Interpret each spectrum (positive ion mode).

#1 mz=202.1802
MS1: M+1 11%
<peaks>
44.0493[23] <C2H6N+ (C9H18O2 lost)>
57.0696[12] <C4H9+ (C7H15NO2 lost)>
58.0649[6] <C3H8N+ (C8H16O2 lost)>
62.0598[49] <C2H8NO+ (C9H16O lost)>
81.0696[6] <C6H9+ (C5H15NO2 lost)>
84.0805[13] <C5H10N+ tetrahydropyridinium (piperidine type)>
85.0645[18] <C5H9O+ (C6H15NO lost)>
100.1118[5]
102.0910[100] <C5H12NO+ (C6H12O lost)>
123.1165[3] <C9H15+ (C2H9NO2 lost)>
142.1588[6]
202.1799[22] <C11H24NO2+ (precursor)>
</peaks>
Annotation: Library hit: 4-Hydroxy-1-(2-hydroxyethyl)-2,2,6,6-tetramethylpiperidine; C11H23NO2; [M+H]+; CC1(C)CC(O)CC(C)(C)N1CCO. Observed at 4.0 min. CE 35.

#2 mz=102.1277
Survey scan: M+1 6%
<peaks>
42.0337[5]
43.0177[25]
44.0129[1]
44.0493[6] <C2H6N+ (C4H10 lost)>
46.0649[10] <C2H8N+ (C4H8 lost)>
57.0445[2]
58.0649[48] <C3H8N+ (C3H8 lost)>
61.0281[27]
72.0804[7] <C4H10N+ (C2H6 lost)>
74.0961[27] <C4H12N+ (C2H4 lost)>
102.1273[100] <C6H16N+ (precursor)>
</peaks>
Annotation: Ion C6H16N+, likely [M+H]+ of C6H15N; structure open. Estimated probability 0.90. Observed at 4.0 min. CE 35.
Candidates for C6H15N [M+H]+, with the chance of each: Triethylamine, CCN(CC)CC (0.62) | something else (0.38)

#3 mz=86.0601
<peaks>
41.0384[20] <C3H5+ (CH3NO lost)>
42.0337[5] <C2H4N+ (C2H4O lost)>
43.0289[29]
44.0493[89] <C2H6N+ (C2H2O lost)>
56.0492[11] <C3H6N+ (CH2O lost)>
58.0649[33] <C3H8N+ (CO lost)>
68.0492[100] <C4H6N+ (H2O lost)>
71.0726[11]
86.0597[47] <C4H8NO+ (precursor)>
</peaks>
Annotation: Ion C4H8NO+, likely [M+H]+ of C4H7NO; structure open. Estimated probability 0.86. Observed at 4.0 min. CE 35.

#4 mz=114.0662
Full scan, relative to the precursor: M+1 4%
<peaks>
43.0289[6]
44.0493[100] <C2H6N+ (C2H2N2O lost)>
114.0658[27] <C4H8N3O+ (precursor)>
</peaks>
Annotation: The ion is C4H8N3O+. Possibly formed in the source. Estimated probability 1.00. Observed at 4.2 min. CE 35.

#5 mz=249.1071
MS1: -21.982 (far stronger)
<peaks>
102.0910[10] <C5H12NO+ (C3H2N5NaO lost)>
114.0659[5] <C4H8N3O+ (C4H6N3NaO lost)>
121.0643[5]
136.0477[100] <C4H7N3NaO+ (C4H7N3O lost)>
148.0751[5]
</peaks>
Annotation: The ion is C8H14N6NaO2+. Another ion of the same compound would help confirm this. Estimated probability 0.94. Observed at 4.3 min. CE 35.

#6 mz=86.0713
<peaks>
41.0384[13]
42.0337[6] <C2H4N+ (CH4N2 lost)>
43.0289[25]
44.0493[100] <C2H6N+ (CH2N2 lost)>
56.0492[7]
58.0649[24]
68.0492[61]
71.0726[10]
</peaks>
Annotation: Ion C3H8N3+, likely [M+H]+ of C3H7N3; structure open. Estimated probability 0.98. Observed at 4.4 min. CE 35.

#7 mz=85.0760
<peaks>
42.0337[86] <C2H4N+ (C2H5N lost)>
44.0493[100] <C2H6N+ (C2H3N lost)>
50.8947[70]
51.0376[66]
57.0439[70] <C2H5N2+ (C2H4 lost)>
70.1015[66]
</peaks>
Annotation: The ion is C4H9N2+. Estimated probability 0.96. Observed at 4.4 min. CE 35.

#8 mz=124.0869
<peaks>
42.0336[100] <C2H4N+ (C4H6N2 lost)>
66.0335[6] <C4H4N+ (C2H6N2 lost)>
83.0600[45] <C4H7N2+ (C2H3N lost)>
107.0599[3]
124.0864[94] <C6H10N3+ (precursor)>
</peaks>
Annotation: The ion is C6H10N3+. Estimated probability 0.98. Observed at 4.4 min. CE 35.

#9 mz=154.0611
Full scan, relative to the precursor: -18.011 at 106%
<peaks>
43.0176[13] <C2H3O+ (C4H5N3O lost)>
45.0446[3]
55.0288[5] <C2H3N2+ (C4H5NO2 lost)>
58.0649[6] <C3H8N+ (C3N2O2 lost)>
59.0727[4]
69.0444[8] <C3H5N2+ (C3H3NO2 lost)>
82.0397[4] <C3H4N3+ (C3H4O2 lost)>
91.0539[7]
94.0396[3]
95.0236[15] <C4H3N2O+ (C2H5NO lost)>
109.0505[4]
112.0501[100] <C4H6N3O+ (C2H2O lost)>
126.0770[14]
137.0454[4]
</peaks>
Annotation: Ion C6H8N3O2+, likely [M+H]+ of C6H7N3O2; structure open. Estimated probability 0.96. Observed at 4.4 min. CE 35.
Candidates for C6H7N3O2 [M+H]+, with the chance of each: N-(2-oxo-1H-pyrimidin-6-yl)acetamide, CC(=O)Nc1ccnc(=O)[nH]1 (0.37) | something else (0.63)

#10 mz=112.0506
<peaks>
41.0385[29] <C3H5+ (CHN3O lost)>
54.9801[19]
69.0333[44]
69.0444[29] <C3H5N2+ (HNCO lost)>
95.0236[61] <C4H3N2O+ (NH3 lost)>
108.8778[19]
112.0501[100] <C4H6N3O+ (precursor)>
</peaks>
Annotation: The ion is C4H6N3O+. Likely class: Diazines. Estimated probability 1.00. Observed at 4.4 min. CE 35.

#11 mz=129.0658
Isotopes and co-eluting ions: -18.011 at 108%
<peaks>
42.0336[5] <C2H4N+ (C3H5NO2 lost)>
82.0522[100]
83.0600[7] <C4H7N2+ (CH2O2 lost)>
111.0548[34] <C5H7N2O+ (H2O lost)>
129.0654[7] <C5H9N2O2+ (precursor)>
</peaks>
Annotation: Ion C5H9N2O2+, likely [M+H]+ of C5H8N2O2; structure open. Estimated probability 0.96. Observed at 4.5 min. CE 35.
Candidates for C5H8N2O2 [M+H]+, with the chance of each: 2-(1H-imidazol-5-yl)ethane-1,1-diol, OC(O)Cc1cnc[nH]1 (0.36) | 2-(1H-imidazol-2-yl)ethane-1,1-diol, OC(O)Cc1ncc[nH]1 (0.12) | 1-(1H-imidazol-2-yl)ethane-1,2-diol, OCC(O)c1ncc[nH]1 (0.06) | something else (0.46)

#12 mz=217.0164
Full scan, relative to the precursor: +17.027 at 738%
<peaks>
65.0382[4] <C5H5+ (C3H4O5S lost)>
79.0540[3]
91.0538[100] <C7H7+ (CH2O5S lost)>
109.0643[4] <C7H9O+ (CO4S lost)>
119.0487[25] <C8H7O+ (H2O4S lost)>
137.0592[58] <C8H9O2+ (SO3 lost)>
</peaks>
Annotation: Ion formula probably C8H9O5S+. Estimated probability 0.79. Observed at 4.7 min. CE 35.

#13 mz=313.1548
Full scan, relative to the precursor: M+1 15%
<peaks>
120.0804[100] <C8H10N+ (C10H11NO3 lost)>
166.0857[4]
</peaks>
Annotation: [M+H]+ of C18H20N2O3: Phe-Phe, NC(Cc1ccccc1)C(=O)NC(Cc1ccccc1)C(=O)O, or an isomer much like it. Estimated probability 0.96. Observed at 4.7 min. CE 35.
Candidates for C18H20N2O3 [M+H]+, with the chance of each: Phe-Phe, NC(Cc1ccccc1)C(=O)NC(Cc1ccccc1)C(=O)O (0.96) | something else (0.04)

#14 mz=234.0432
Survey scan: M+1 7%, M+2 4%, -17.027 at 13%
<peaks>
91.0539[67] <C7H7+ (CH5NO5S lost)>
109.0644[4]
119.0488[26] <C8H7O+ (H5NO4S lost)>
137.0593[100] <C8H9O2+ (H3NO3S lost)>
217.0160[11] <C8H9O5S+ (NH3 lost)>
</peaks>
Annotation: The ion is C8H12NO5S+. Likely class: Organic sulfuric acids and derivatives. Estimated probability 1.00. Observed at 4.7 min. CE 35.

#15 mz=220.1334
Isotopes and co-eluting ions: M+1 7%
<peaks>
44.0493[13] <C2H6N+ (C11H12O2 lost)>
53.0035[5]
56.0027[4]
57.0697[6] <C4H9+ (C9H9NO2 lost)>
68.0854[6]
69.0332[7] <C4H5O+ (C9H13NO lost)>
72.0441[93] <C3H6NO+ (C10H12O lost)>
91.0541[7] <C7H7+ (C6H11NO2 lost)>
109.0644[19] <C7H9O+ (C6H9NO lost)>
112.0752[16] <C6H10NO+ (C7H8O lost)>
118.0649[6] <C8H8N+ (C5H10O2 lost)>
121.0644[56] <C8H9O+ (C5H9NO lost)>
149.0957[100] <C10H13O+ (C3H5NO lost)>
192.0650[7]
220.1326[33] <C13H18NO2+ (precursor)>
</peaks>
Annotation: The ion is C13H18NO2+. Estimated probability 0.98. Observed at 4.8 min. CE 35.

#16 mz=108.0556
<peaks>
54.0336[8] <C3H4N+ (C2H2N2 lost)>
81.0444[100] <C4H5N2+ (HCN lost)>
108.0552[17] <C5H6N3+ (precursor)>
</peaks>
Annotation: Ion C5H6N3+, likely [M+H]+ of C5H5N3; structure open. Estimated probability 1.00. Observed at 4.9 min. CE 35.
Candidates for C5H5N3 [M+H]+, with the chance of each: 2-(1H-imidazol-5-yl)acetonitrile, N#CCc1cnc[nH]1 (0.41) | something else (0.59)

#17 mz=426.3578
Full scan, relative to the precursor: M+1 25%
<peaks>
60.0805[10] <C3H10N+>
85.0281[100] <C4H5O2+>
144.1015[3]
426.3573[17] <C25H48NO4+ (precursor)>
</peaks>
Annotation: The ion is C25H48NO4+. Estimated probability 1.00. Observed at 5.1 min. CE 35.

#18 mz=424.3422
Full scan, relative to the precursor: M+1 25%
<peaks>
55.0539[4] <C4H7+>
60.0805[11] <C3H10N+>
69.0695[6] <C5H9+>
81.0695[3]
85.0280[100] <C4H5O2+>
95.0851[4]
144.1014[4] <C7H14NO2+>
424.3418[19] <C25H46NO4+ (precursor)>
</peaks>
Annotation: The ion is C25H46NO4+. Estimated probability 1.00. Observed at 5.1 min. CE 35.

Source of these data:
Source: Homo sapiens
MS platform: Thermo Orbitrap Fusion Lumos Tribrid
Study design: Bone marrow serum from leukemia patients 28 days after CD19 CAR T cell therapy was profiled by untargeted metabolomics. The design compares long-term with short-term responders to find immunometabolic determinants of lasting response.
Method: HILIC positive
Material: bone marrow serum
Clinical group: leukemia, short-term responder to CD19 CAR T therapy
Time: day 28 after CAR T infusion
Treatment: CD19 CAR T cell therapy
Data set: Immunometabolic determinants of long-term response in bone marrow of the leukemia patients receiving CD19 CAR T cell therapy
